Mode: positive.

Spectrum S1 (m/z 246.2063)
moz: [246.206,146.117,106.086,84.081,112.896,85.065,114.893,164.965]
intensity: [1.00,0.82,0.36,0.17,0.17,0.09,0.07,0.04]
annotation: ["C13H28NO3+ precursor","C7H16NO2+","C4H12NO2+","C5H10N+",null,"C5H9O+",null,null]
Annotation: Likely formula C13H27NO3 ([M+H]+, ion C13H28NO3+). Retention time: 1.3 min.
Possible structures for C13H27NO3 [M+H]+ (probability): CC1(C)CC(O)CC(C)(C)N1CCOCCO (in silico): 17% | CC(C)(O)CON1C(C)(C)CC(O)CC1(C)C: 9% | other: 74%

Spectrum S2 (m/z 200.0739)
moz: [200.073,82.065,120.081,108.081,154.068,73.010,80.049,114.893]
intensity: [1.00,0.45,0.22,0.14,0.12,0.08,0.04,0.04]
annotation: ["C9H14NO2S+ precursor","C5H8N+","C8H10N+","C7H10N+","C8H12NS+","C3H5S+","C5H6N+",null]
Annotation: Likely formula C9H13NO2S ([M+H]+, ion C9H14NO2S+). Retention time: 1.4 min.

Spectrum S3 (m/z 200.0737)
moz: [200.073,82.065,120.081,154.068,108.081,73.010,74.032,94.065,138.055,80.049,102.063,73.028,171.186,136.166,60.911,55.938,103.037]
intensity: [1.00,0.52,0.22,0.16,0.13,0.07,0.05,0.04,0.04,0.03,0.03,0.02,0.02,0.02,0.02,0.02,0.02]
annotation: ["C9H14NO2S+ precursor","C5H8N+","C8H10N+","C8H12NS+","C7H10N+","C3H5S+",null,"C6H8N+","C7H8NO2+","C5H6N+",null,"C3H5O2+",null,null,null,null,null]
Annotation: Likely formula C9H13NO2S ([M+H]+, ion C9H14NO2S+). Retention time: 1.4 min.

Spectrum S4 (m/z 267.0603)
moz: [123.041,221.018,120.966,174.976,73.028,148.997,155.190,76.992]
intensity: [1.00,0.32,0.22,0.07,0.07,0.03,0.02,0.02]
annotation: [null,"C5H11NaO6P+",null,null,"C3H5O2+","C2H7NaO4P+",null,null]
Annotation: [M+Na]+ of C7H17O7P; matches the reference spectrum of CCOC(OCC)C(O)COP(=O)(O)O. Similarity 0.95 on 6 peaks. Retention time: 1.6 min.

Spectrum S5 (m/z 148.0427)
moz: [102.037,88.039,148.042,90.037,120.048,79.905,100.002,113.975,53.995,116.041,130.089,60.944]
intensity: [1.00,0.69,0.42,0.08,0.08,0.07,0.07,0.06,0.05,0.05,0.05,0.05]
annotation: ["C4H8NS+","C3H6NO2+","C5H10NO2S+ precursor","C3H8NS+","C4H10NOS+",null,null,null,null,null,null,null]
Annotation: Composition C5H10NO2S+; not identified further. Likely class: Carboxylic acids and derivatives. Retention time: 1.6 min.
Possible structures for C5H9NO2S [M+H]+ (probability): 1,3-thiazinane-4-carboxylic acid, O=C(O)C1CCSCN1: 9% | O=C1SCCC1NCO (in silico): 3% | thiomorpholine-3-carboxylic acid, O=C(O)C1CSCCN1: 3% | other: 85%

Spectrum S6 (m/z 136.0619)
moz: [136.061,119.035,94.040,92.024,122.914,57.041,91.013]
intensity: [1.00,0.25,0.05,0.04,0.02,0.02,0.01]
annotation: ["C5H6N5+ precursor","C5H3N4+","C4H4N3+","C4H2N3+",null,null,null]
Annotation: Composition C5H6N5+; not identified further. Retention time: 1.6 min.

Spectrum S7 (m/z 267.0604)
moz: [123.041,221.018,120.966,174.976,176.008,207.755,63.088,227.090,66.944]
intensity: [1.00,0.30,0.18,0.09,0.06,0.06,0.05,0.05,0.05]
annotation: [null,"C5H11NaO6P+",null,null,null,null,null,null,null]
Annotation: Composition C7H17NaO7P+; not identified further. Likely class: Organic phosphoric acids and derivatives. Retention time: 1.6 min.

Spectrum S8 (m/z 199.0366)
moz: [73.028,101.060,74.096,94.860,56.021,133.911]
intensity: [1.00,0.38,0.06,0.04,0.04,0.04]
annotation: ["C3H5O2+","C5H9O2+",null,null,null,null]
Annotation: Composition C5H12O6P+; not identified further. Retention time: 1.8 min.

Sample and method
Instrument: Thermo Fusion
Material: metabolite standards
Run type: standard
Method: positive ion mode
Data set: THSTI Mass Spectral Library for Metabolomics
